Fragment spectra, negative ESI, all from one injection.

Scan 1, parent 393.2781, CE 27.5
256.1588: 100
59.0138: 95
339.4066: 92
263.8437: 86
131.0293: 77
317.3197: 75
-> No annotation.

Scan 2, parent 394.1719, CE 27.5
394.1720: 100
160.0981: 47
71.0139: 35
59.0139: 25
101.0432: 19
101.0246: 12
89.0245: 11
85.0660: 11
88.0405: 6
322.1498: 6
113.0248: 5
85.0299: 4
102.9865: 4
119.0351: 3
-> The ion is C16H28NO10-. Confidence 0.99.
Peaks:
- m/z 394.1720 C16H28NO10- (precursor)
- m/z 160.0981 C7H14NO3-
- m/z 119.0351 C4H7O4-
- m/z 113.0248 C5H5O3-
- m/z 101.0246 C4H5O3-
- m/z 89.0245 C3H5O3-
- m/z 88.0405 C3H6NO2-
- m/z 85.0660 C5H9O-
- m/z 85.0299 C4H5O2-
- m/z 71.0139 C3H3O2-
- m/z 59.0139 C2H3O2-

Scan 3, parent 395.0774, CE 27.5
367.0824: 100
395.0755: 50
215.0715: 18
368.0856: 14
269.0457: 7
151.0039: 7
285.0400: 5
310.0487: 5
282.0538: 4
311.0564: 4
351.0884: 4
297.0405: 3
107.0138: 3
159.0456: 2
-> Unassigned.

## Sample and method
Organism listed for the study: Juncus setchuensis
Mass spectrometer: Q Exactive
Data set: Reference metabolome of Juncus setchuensis, several tissues, redundant spectra removed
